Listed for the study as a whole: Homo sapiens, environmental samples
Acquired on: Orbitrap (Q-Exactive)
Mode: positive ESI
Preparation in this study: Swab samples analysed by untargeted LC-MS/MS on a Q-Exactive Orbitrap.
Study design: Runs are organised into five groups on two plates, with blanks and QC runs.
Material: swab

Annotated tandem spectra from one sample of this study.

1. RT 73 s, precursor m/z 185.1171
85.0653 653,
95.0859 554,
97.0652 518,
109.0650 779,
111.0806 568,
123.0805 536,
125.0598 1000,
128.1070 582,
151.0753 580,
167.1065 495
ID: Likely formula C10H16O3 ([M+H]+, ion C10H17O3+). Estimated probability 0.94.
Assigned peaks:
  m/z 167.1065 C10H15O2+
  m/z 151.0753 C9H11O2+
  m/z 125.0598 C7H9O2+
  m/z 111.0806 C7H11O+
  m/z 109.0650 C7H9O+
  m/z 97.0652 C6H9O+
  m/z 95.0859 C7H11+
  m/z 85.0653 C5H9O+

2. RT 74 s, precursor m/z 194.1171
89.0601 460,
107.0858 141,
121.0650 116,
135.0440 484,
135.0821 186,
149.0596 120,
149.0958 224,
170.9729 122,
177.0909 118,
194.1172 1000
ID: Ion formula C11H16NO2+; adduct and structure open. Estimated probability 0.99.
Assigned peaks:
  m/z 194.1172 precursor
  m/z 177.0909 C11H13O2+
  m/z 149.0958 C10H13O+
  m/z 149.0596 C9H9O2+
  m/z 135.0440 C8H7O2+
  m/z 121.0650 C8H9O+
  m/z 107.0858 C8H11+

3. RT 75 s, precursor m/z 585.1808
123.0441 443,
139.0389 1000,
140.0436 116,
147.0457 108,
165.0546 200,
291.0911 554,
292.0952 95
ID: Ion formula C26H33O15+; adduct and structure open. Estimated probability 1.00.
Assigned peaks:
  m/z 291.0911 C8H19O11+
  m/z 165.0546 C9H9O3+
  m/z 139.0389 C7H7O3+
  m/z 123.0441 C7H7O2+

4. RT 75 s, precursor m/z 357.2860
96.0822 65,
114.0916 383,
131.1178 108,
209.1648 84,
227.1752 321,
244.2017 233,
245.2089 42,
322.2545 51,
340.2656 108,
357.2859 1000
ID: Likely formula C18H36N4O3 ([M+H]+, ion C18H37N4O3+). Estimated probability 0.98.
Assigned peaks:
  m/z 357.2859 precursor
  m/z 244.2017 C12H26N3O2+
  m/z 227.1752 C12H23N2O2+
  m/z 209.1648 C12H21N2O+
  m/z 131.1178 C6H15N2O+
  m/z 114.0916 C6H12NO+
Chance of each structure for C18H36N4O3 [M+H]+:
  NCCCCCC(=O)NCCCCCC(=O)NCCCCCC(N)=O (in silico): 21%
  not listed: 79%

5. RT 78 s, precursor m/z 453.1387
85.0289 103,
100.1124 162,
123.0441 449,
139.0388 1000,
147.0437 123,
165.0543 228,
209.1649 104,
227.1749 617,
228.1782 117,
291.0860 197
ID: Likely formula C21H24O11 ([M+H]+, ion C21H25O11+). Estimated probability 0.95.
Assigned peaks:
  m/z 291.0860 C15H15O6+
  m/z 165.0543 C9H9O3+
  m/z 147.0437 C9H7O2+
  m/z 139.0388 C7H7O3+
  m/z 123.0441 C7H7O2+
  m/z 85.0289 C4H5O2+
Chance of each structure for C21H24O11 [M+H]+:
  Catechin 7-O-glucopyranoside, OCC1OC(Oc2cc(O)c3c(c2)OC(c2ccc(O)c(O)c2)C(O)C3)C(O)C(O)C1O: 50%
  Catechin-5-O-glucoside, OCC1OC(Oc2cc(O)cc3c2CC(O)C(c2ccc(O)c(O)c2)O3)C(O)C(O)C1O: 17%
  Catechin 4'-O-glucopyranoside, OCC1OC(Oc2ccc(C3Oc4cc(O)cc(O)c4CC3O)cc2O)C(O)C(O)C1O: 7%
  Catechin 3'-glucoside, OCC1OC(Oc2cc(C3Oc4cc(O)cc(O)c4CC3O)ccc2O)C(O)C(O)C1O: 5%
  not listed: 21%

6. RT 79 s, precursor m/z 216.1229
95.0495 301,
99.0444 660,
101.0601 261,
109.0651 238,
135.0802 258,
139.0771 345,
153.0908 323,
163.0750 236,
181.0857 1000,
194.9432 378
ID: Likely formula C10H14O4 ([M+NH4]+, ion C10H18NO4+). Estimated probability 0.99.
Assigned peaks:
  m/z 181.0857 C10H13O3+
  m/z 163.0750 C10H11O2+
  m/z 153.0908 C9H13O2+
  m/z 109.0651 C7H9O+
  m/z 101.0601 C5H9O2+
  m/z 99.0444 C5H7O2+
  m/z 95.0495 C6H7O+
Chance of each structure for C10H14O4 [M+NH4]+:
  1-(2-methyl-5-oxooxolan-2-yl)pentane-1,4-dione, CC(=O)CCC(=O)C1(C)CCC(=O)O1: 11%
  CC1C2OC3(C)CC(=O)C1CC3(O)O2: 5%
  not listed: 84%

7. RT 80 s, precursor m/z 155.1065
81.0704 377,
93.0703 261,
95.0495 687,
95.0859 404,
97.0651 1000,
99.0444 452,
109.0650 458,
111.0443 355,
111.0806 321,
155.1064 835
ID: Ion formula C9H15O2+; adduct and structure open. Estimated probability 1.00.
Assigned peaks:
  m/z 155.1064 precursor
  m/z 111.0806 C7H11O+
  m/z 111.0443 C6H7O2+
  m/z 109.0650 C7H9O+
  m/z 99.0444 C5H7O2+
  m/z 97.0651 C6H9O+
  m/z 95.0859 C7H11+
  m/z 95.0495 C6H7O+
  m/z 93.0703 C7H9+
  m/z 81.0704 C6H9+

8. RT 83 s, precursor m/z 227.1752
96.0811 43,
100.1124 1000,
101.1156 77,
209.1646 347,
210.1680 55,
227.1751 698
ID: Ion formula C12H23N2O2+; adduct and structure open. Estimated probability 1.00.
Assigned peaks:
  m/z 227.1751 precursor
  m/z 209.1646 C12H21N2O+
  m/z 100.1124 C6H14N+
  m/z 96.0811 C6H10N+

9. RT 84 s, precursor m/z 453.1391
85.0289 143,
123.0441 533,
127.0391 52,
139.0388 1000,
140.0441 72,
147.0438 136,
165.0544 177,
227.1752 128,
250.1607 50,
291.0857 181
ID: Likely formula C21H24O11 ([M+H]+, ion C21H25O11+). Class: Flavonoids. Estimated probability 0.98.
Assigned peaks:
  m/z 291.0857 C15H15O6+
  m/z 165.0544 C9H9O3+
  m/z 147.0438 C9H7O2+
  m/z 139.0388 C7H7O3+
  m/z 127.0391 C6H7O3+
  m/z 123.0441 C7H7O2+
  m/z 85.0289 C4H5O2+
Chance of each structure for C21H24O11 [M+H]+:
  Catechin 7-O-glucopyranoside, OCC1OC(Oc2cc(O)c3c(c2)OC(c2ccc(O)c(O)c2)C(O)C3)C(O)C(O)C1O: 50%
  Catechin-5-O-glucoside, OCC1OC(Oc2cc(O)cc3c2CC(O)C(c2ccc(O)c(O)c2)O3)C(O)C(O)C1O: 17%
  Catechin 4'-O-glucopyranoside, OCC1OC(Oc2ccc(C3Oc4cc(O)cc(O)c4CC3O)cc2O)C(O)C(O)C1O: 7%
  Catechin 3'-glucoside, OCC1OC(Oc2cc(C3Oc4cc(O)cc(O)c4CC3O)ccc2O)C(O)C(O)C1O: 5%
  not listed: 21%

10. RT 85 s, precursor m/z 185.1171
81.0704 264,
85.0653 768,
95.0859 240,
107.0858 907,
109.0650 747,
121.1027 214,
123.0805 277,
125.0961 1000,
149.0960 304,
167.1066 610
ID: Likely formula C10H16O3 ([M+H]+, ion C10H17O3+). Estimated probability 0.91.
Assigned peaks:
  m/z 167.1066 C10H15O2+
  m/z 149.0960 C10H13O+
  m/z 109.0650 C7H9O+
  m/z 107.0858 C8H11+
  m/z 95.0859 C7H11+
  m/z 85.0653 C5H9O+
  m/z 81.0704 C6H9+
Chance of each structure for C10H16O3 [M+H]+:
  3-isopropenyl-6-oxoheptanoic acid, C=C(C)C(CCC(C)=O)CC(=O)O: 14%
  not listed: 86%

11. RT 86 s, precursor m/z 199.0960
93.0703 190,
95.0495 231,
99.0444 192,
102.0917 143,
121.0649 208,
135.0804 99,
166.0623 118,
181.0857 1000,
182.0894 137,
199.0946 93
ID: Ion formula C10H15O4+; adduct and structure open. Estimated probability 1.00.
Assigned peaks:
  m/z 199.0946 precursor
  m/z 181.0857 C10H13O3+
  m/z 166.0623 C9H10O3+•
  m/z 121.0649 C8H9O+
  m/z 99.0444 C5H7O2+
  m/z 95.0495 C6H7O+
  m/z 93.0703 C7H9+

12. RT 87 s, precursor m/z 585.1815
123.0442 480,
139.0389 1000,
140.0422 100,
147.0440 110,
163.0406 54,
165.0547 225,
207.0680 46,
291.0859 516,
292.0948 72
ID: Ion formula C26H33O15+; adduct and structure open. Class: Flavonoids. Estimated probability 1.00.
Assigned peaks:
  m/z 291.0859 C15H15O6+
  m/z 165.0547 C9H9O3+
  m/z 147.0440 C9H7O2+
  m/z 139.0389 C7H7O3+
  m/z 123.0442 C7H7O2+

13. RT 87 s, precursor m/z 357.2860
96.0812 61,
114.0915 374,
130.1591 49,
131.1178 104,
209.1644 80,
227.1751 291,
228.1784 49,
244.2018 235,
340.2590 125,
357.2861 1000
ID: Likely formula C18H36N4O3 ([M+H]+, ion C18H37N4O3+). Estimated probability 0.98.
Assigned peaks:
  m/z 357.2861 precursor
  m/z 340.2590 C18H34N3O3+
  m/z 244.2018 C12H26N3O2+
  m/z 227.1751 C12H23N2O2+
  m/z 209.1644 C12H21N2O+
  m/z 131.1178 C6H15N2O+
  m/z 130.1591 C8H20N+
  m/z 114.0915 C6H12NO+
  m/z 96.0812 C6H10N+
Chance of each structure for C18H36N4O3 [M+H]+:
  NCCCCCC(=O)NCCCCCC(=O)NCCCCCC(N)=O (in silico): 21%
  not listed: 79%

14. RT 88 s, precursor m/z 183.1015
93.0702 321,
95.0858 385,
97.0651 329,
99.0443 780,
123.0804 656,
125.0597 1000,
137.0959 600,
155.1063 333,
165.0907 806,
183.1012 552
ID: Ion formula C10H15O3+; adduct and structure open. Estimated probability 1.00.
Assigned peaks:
  m/z 183.1012 precursor
  m/z 165.0907 C10H13O2+
  m/z 155.1063 C9H15O2+
  m/z 137.0959 C9H13O+
  m/z 125.0597 C7H9O2+
  m/z 99.0443 C5H7O2+
  m/z 97.0651 C6H9O+
  m/z 95.0858 C7H11+
  m/z 93.0702 C7H9+

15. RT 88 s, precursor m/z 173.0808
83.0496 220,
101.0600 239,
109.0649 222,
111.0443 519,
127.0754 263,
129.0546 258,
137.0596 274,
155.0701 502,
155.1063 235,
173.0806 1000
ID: Ion formula C8H13O4+; adduct and structure open. Estimated probability 0.97.
Assigned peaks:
  m/z 173.0806 precursor
  m/z 155.0701 C8H11O3+
  m/z 137.0596 C8H9O2+
  m/z 129.0546 C6H9O3+
  m/z 127.0754 C7H11O2+
  m/z 111.0443 C6H7O2+
  m/z 109.0649 C7H9O+
  m/z 101.0600 C5H9O2+
  m/z 83.0496 C5H7O+

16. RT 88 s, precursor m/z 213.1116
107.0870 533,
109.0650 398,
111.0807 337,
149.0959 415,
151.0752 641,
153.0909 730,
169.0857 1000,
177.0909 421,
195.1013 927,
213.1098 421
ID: Level 4: C11H17O4+.
Assigned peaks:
  m/z 213.1098 precursor
  m/z 195.1013 C11H15O3+
  m/z 177.0909 C11H13O2+
  m/z 169.0857 C9H13O3+
  m/z 153.0909 C9H13O2+
  m/z 151.0752 C9H11O2+
  m/z 149.0959 C10H13O+
  m/z 111.0807 C7H11O+
  m/z 109.0650 C7H9O+

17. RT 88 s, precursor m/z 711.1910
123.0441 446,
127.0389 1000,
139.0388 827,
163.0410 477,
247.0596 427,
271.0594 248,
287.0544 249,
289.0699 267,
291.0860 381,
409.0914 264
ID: Likely formula C35H34O16 ([M+H]+, ion C35H35O16+). Estimated probability 0.98.
Assigned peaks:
  m/z 409.0914 C22H17O8+
  m/z 291.0860 C15H15O6+
  m/z 289.0699 C15H13O6+
  m/z 287.0544 C15H11O6+
  m/z 271.0594 C15H11O5+
  m/z 247.0596 C13H11O5+
  m/z 139.0388 C7H7O3+
  m/z 127.0389 C6H7O3+
  m/z 123.0441 C7H7O2+
Chance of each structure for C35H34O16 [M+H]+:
  Oc1cc(O)c2c(c1)OC(c1ccc(O)c(O)c1)C(OC1OCC(O)C(O)C1O)C2c1c(O)cc(O)c2c1OC(c1ccc(O)c(O)c1)C(O)C2 (in silico): 16%
  Oc1cc(O)c2c(c1)OC(c1ccc(O)c(O)c1)C(O)C2c1c(OC2OCC(O)C(O)C2O)cc(O)c2c1OC(c1ccc(O)c(O)c1)C(O)C2: 6%
  not listed: 78%

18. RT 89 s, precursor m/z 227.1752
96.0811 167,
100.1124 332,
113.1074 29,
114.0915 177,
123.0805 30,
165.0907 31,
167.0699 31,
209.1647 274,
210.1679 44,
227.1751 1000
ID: Ion formula C12H23N2O2+; adduct and structure open. Estimated probability 0.99.
Assigned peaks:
  m/z 227.1751 precursor
  m/z 209.1647 C12H21N2O+
  m/z 114.0915 C6H12NO+
  m/z 113.1074 C6H13N2+
  m/z 100.1124 C6H14N+
  m/z 96.0811 C6H10N+

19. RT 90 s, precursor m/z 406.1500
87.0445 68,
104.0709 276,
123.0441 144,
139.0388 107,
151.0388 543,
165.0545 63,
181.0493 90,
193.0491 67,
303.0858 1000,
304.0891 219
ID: Likely formula C20H23NO8 ([M+H]+, ion C20H24NO8+). Estimated probability 0.95.
Assigned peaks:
  m/z 303.0858 C16H15O6+
  m/z 193.0491 C10H9O4+
  m/z 181.0493 C9H9O4+
  m/z 165.0545 C9H9O3+
  m/z 151.0388 C8H7O3+
  m/z 139.0388 C7H7O3+
  m/z 123.0441 C7H7O2+
  m/z 104.0709 C4H10NO2+
  m/z 87.0445 C4H7O2+
Chance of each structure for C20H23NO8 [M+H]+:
  O=C(O)CCCNCc1c(O)cc(O)c2c1OC(c1ccc(O)c(O)c1)C(O)C2 (in silico): 20%
  not listed: 80%

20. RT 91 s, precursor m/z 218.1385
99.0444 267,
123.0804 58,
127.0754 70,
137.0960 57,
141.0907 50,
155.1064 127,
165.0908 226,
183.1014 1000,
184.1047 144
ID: Likely formula C10H16O4 ([M+NH4]+, ion C10H20NO4+). Estimated probability 0.99.
Assigned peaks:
  m/z 183.1014 C10H15O3+
  m/z 165.0908 C10H13O2+
  m/z 155.1064 C9H15O2+
  m/z 141.0907 C8H13O2+
  m/z 137.0960 C9H13O+
  m/z 127.0754 C7H11O2+
  m/z 99.0444 C5H7O2+
Chance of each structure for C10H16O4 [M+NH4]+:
  6,9-dioxo-decanoic acid, CC(=O)CCC(=O)CCCCC(=O)O: 18%
  not listed: 82%

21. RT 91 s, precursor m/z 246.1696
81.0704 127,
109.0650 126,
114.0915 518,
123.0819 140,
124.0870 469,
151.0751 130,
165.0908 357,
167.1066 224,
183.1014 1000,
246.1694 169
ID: Ion formula C12H24NO4+; adduct and structure open. Estimated probability 0.96.
Assigned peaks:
  m/z 246.1694 precursor
  m/z 183.1014 C10H15O3+
  m/z 167.1066 C10H15O2+
  m/z 165.0908 C10H13O2+
  m/z 151.0751 C9H11O2+
  m/z 109.0650 C7H9O+
  m/z 81.0704 C6H9+

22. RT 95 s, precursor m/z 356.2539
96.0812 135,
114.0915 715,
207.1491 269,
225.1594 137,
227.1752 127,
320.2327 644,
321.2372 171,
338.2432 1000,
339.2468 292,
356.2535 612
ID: Likely formula C18H33N3O4 ([M+H]+, ion C18H34N3O4+). Estimated probability 0.82.
Assigned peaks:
  m/z 356.2535 precursor
  m/z 338.2432 C18H32N3O3+
  m/z 320.2327 C18H30N3O2+
  m/z 227.1752 C12H23N2O2+
  m/z 225.1594 C12H21N2O2+
  m/z 207.1491 C12H19N2O+
  m/z 114.0915 C6H12NO+
  m/z 96.0812 C6H10N+

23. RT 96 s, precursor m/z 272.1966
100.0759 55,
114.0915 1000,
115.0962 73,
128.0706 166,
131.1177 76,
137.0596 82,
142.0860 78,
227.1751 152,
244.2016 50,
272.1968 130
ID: Ion formula C13H26N3O3+; adduct and structure open. Estimated probability 0.95.
Assigned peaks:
  m/z 272.1968 precursor
  m/z 244.2016 C12H26N3O2+
  m/z 227.1751 C12H23N2O2+
  m/z 142.0860 C7H12NO2+
  m/z 137.0596 C8H9O2+
  m/z 131.1177 C6H15N2O+
  m/z 128.0706 C6H10NO2+
  m/z 114.0915 C6H12NO+
  m/z 100.0759 C5H10NO+
Chance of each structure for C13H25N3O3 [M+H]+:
  NC(=O)CCCCCNC(=O)CCCCCNC=O (in silico): 10%
  not listed: 90%

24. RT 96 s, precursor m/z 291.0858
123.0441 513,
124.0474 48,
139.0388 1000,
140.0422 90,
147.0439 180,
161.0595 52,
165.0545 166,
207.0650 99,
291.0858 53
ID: C15H14O6, seen as [M+H]+. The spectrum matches epicatechin, Oc1cc(O)c2c(c1)OC(c1ccc(O)c(O)c1)C(O)C2 (MSI level 2). The spectrum does not separate it from 3`,4,4`,5,7-Pentahydroxyflavan (Oc1cc(O)c2c(c1)OC(c1ccc(O)c(O)c1)CC2O).
Assigned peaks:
  m/z 291.0858 precursor
  m/z 207.0650 C11H11O4+
  m/z 165.0545 C9H9O3+
  m/z 161.0595 C10H9O2+
  m/z 147.0439 C9H7O2+
  m/z 139.0388 C7H7O3+
  m/z 123.0441 C7H7O2+

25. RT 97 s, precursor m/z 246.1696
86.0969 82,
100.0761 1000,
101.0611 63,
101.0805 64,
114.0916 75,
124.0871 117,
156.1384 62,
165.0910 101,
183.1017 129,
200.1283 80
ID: Ion formula probably C12H24NO4+. Estimated probability 0.81.
Assigned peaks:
  m/z 200.1283 C10H18NO3+
  m/z 183.1017 C10H15O3+
  m/z 165.0910 C10H13O2+
  m/z 156.1384 C9H18NO+
  m/z 114.0916 C6H12NO+
  m/z 100.0761 C5H10NO+
  m/z 86.0969 C5H12N+

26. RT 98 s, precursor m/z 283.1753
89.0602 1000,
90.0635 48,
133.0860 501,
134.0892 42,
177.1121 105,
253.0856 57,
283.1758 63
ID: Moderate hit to Hexaethylene glycol, OCCOCCOCCOCCOCCOCCO; C12H26O7 as [M+H]+. The formula is firmer than the structure.
Assigned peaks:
  m/z 283.1758 precursor
  m/z 177.1121 C8H17O4+
  m/z 133.0860 C6H13O3+
  m/z 89.0602 C4H9O2+

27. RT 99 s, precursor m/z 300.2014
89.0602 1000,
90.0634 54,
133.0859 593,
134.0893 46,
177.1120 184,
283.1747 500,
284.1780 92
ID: Best structure, with high confidence: Hexaethylene glycol, OCCOCCOCCOCCOCCOCCO (C12H26O7, [M+NH4]+). Estimated probability 0.93.
Assigned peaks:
  m/z 283.1747 C12H27O7+
  m/z 133.0859 C6H13O3+
  m/z 89.0602 C4H9O2+
Chance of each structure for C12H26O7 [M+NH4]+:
  Hexaethylene glycol, OCCOCCOCCOCCOCCOCCO: 93%
  not listed: 7%

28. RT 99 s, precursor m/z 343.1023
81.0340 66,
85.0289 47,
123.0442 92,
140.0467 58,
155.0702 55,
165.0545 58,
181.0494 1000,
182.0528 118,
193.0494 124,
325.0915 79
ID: Ion formula C15H19O9+; adduct and structure open. Estimated probability 0.99.
Assigned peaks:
  m/z 325.0915 C15H17O8+
  m/z 193.0494 C10H9O4+
  m/z 181.0494 C9H9O4+
  m/z 165.0545 C9H9O3+
  m/z 155.0702 C8H11O3+
  m/z 123.0442 C7H7O2+
  m/z 85.0289 C4H5O2+
  m/z 81.0340 C5H5O+

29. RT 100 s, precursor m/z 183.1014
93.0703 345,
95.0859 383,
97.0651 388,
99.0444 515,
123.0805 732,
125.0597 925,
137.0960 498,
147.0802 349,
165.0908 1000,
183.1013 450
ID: Ion formula C10H15O3+; adduct and structure open. Estimated probability 1.00.
Assigned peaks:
  m/z 183.1013 precursor
  m/z 165.0908 C10H13O2+
  m/z 147.0802 C10H11O+
  m/z 137.0960 C9H13O+
  m/z 125.0597 C7H9O2+
  m/z 99.0444 C5H7O2+
  m/z 97.0651 C6H9O+
  m/z 95.0859 C7H11+
  m/z 93.0703 C7H9+

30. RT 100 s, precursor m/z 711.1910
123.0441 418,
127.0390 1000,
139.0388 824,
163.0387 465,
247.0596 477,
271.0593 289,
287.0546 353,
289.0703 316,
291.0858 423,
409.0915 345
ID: Likely formula C35H34O16 ([M+H]+, ion C35H35O16+). Class: Flavonoids. Estimated probability 0.98.
Assigned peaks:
  m/z 409.0915 C22H17O8+
  m/z 291.0858 C15H15O6+
  m/z 289.0703 C15H13O6+
  m/z 287.0546 C15H11O6+
  m/z 271.0593 C15H11O5+
  m/z 247.0596 C13H11O5+
  m/z 163.0387 C9H7O3+
  m/z 139.0388 C7H7O3+
  m/z 127.0390 C6H7O3+
  m/z 123.0441 C7H7O2+
Chance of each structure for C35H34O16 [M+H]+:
  Oc1cc(O)c2c(c1)OC(c1ccc(O)c(O)c1)C(OC1OCC(O)C(O)C1O)C2c1c(O)cc(O)c2c1OC(c1ccc(O)c(O)c1)C(O)C2 (in silico): 16%
  Oc1cc(O)c2c(c1)OC(c1ccc(O)c(O)c1)C(O)C2c1c(OC2OCC(O)C(O)C2O)cc(O)c2c1OC(c1ccc(O)c(O)c1)C(O)C2: 6%
  not listed: 78%

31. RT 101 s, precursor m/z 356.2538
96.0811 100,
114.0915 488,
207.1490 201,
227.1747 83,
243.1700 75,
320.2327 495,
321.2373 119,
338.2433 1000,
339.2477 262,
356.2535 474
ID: Ion formula C18H34N3O4+; adduct and structure open. Estimated probability 0.95.
Assigned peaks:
  m/z 356.2535 precursor
  m/z 338.2433 C18H32N3O3+
  m/z 320.2327 C18H30N3O2+
  m/z 243.1700 C12H23N2O3+
  m/z 227.1747 C12H23N2O2+
  m/z 207.1490 C12H19N2O+
  m/z 114.0915 C6H12NO+
  m/z 96.0811 C6H10N+

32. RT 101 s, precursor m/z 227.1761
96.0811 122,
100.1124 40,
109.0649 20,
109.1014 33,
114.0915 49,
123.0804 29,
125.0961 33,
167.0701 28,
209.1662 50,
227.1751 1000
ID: Ion formula C12H23N2O2+; adduct and structure open. Estimated probability 0.96.
Assigned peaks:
  m/z 227.1751 precursor
  m/z 114.0915 C6H12NO+
  m/z 109.1014 C8H13+
  m/z 109.0649 C7H9O+
  m/z 100.1124 C6H14N+
  m/z 96.0811 C6H10N+

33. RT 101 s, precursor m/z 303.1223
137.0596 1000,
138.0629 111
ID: Likely formula C17H18O5 ([M+H]+, ion C17H19O5+). Estimated probability 0.98.
Assigned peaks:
  m/z 137.0596 C8H9O2+

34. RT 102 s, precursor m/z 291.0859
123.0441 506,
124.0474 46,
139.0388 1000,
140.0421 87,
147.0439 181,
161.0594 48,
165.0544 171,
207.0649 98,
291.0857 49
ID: Level 2: epicatechin | C15H14O6 | [M+H]+ | Oc1cc(O)c2c(c1)OC(c1ccc(O)c(O)c1)C(O)C2 Could also be 3`,4,4`,5,7-Pentahydroxyflavan (Oc1cc(O)c2c(c1)OC(c1ccc(O)c(O)c1)CC2O). May be an in-source fragment of 30.
Assigned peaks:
  m/z 291.0857 precursor
  m/z 207.0649 C11H11O4+
  m/z 165.0544 C9H9O3+
  m/z 161.0594 C10H9O2+
  m/z 147.0439 C9H7O2+
  m/z 139.0388 C7H7O3+
  m/z 123.0441 C7H7O2+

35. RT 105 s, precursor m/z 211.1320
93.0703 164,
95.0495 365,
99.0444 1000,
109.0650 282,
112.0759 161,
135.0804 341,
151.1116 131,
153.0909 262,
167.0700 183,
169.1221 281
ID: Ion formula C12H19O3+; adduct and structure open. Estimated probability 1.00.
Assigned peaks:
  m/z 169.1221 C10H17O2+
  m/z 167.0700 C9H11O3+
  m/z 153.0909 C9H13O2+
  m/z 151.1116 C10H15O+
  m/z 109.0650 C7H9O+
  m/z 99.0444 C5H7O2+
  m/z 95.0495 C6H7O+
  m/z 93.0703 C7H9+

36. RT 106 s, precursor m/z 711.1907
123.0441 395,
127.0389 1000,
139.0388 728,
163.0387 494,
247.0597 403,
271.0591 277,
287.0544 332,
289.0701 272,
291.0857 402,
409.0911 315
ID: Likely formula C35H34O16 ([M+H]+, ion C35H35O16+). Estimated probability 0.98.
Assigned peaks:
  m/z 409.0911 C22H17O8+
  m/z 291.0857 C15H15O6+
  m/z 289.0701 C15H13O6+
  m/z 287.0544 C15H11O6+
  m/z 271.0591 C15H11O5+
  m/z 247.0597 C13H11O5+
  m/z 163.0387 C9H7O3+
  m/z 139.0388 C7H7O3+
  m/z 127.0389 C6H7O3+
  m/z 123.0441 C7H7O2+
Chance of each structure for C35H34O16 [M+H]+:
  Oc1cc(O)c2c(c1)OC(c1ccc(O)c(O)c1)C(OC1OCC(O)C(O)C1O)C2c1c(O)cc(O)c2c1OC(c1ccc(O)c(O)c1)C(O)C2 (in silico): 16%
  Oc1cc(O)c2c(c1)OC(c1ccc(O)c(O)c1)C(O)C2c1c(OC2OCC(O)C(O)C2O)cc(O)c2c1OC(c1ccc(O)c(O)c1)C(O)C2: 6%
  not listed: 78%

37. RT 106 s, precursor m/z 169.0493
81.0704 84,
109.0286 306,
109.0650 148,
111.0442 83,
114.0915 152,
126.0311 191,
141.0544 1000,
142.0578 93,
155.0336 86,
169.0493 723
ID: Ion formula C8H9O4+; adduct and structure open. Estimated probability 1.00.
Assigned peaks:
  m/z 169.0493 precursor
  m/z 155.0336 C7H7O4+
  m/z 141.0544 C7H9O3+
  m/z 126.0311 C6H6O3+•
  m/z 111.0442 C6H7O2+
  m/z 109.0286 C6H5O2+
  m/z 81.0704 C6H9+

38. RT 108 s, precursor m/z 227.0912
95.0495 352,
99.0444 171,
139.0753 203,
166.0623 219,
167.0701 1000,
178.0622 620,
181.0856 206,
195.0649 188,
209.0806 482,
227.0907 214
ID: Ion formula C11H15O5+; adduct and structure open. Estimated probability 1.00.
Assigned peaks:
  m/z 227.0907 precursor
  m/z 209.0806 C11H13O4+
  m/z 195.0649 C10H11O4+
  m/z 181.0856 C10H13O3+
  m/z 178.0622 C10H10O3+•
  m/z 167.0701 C9H11O3+
  m/z 166.0623 C9H10O3+•
  m/z 139.0753 C8H11O2+
  m/z 99.0444 C5H7O2+
  m/z 95.0495 C6H7O+
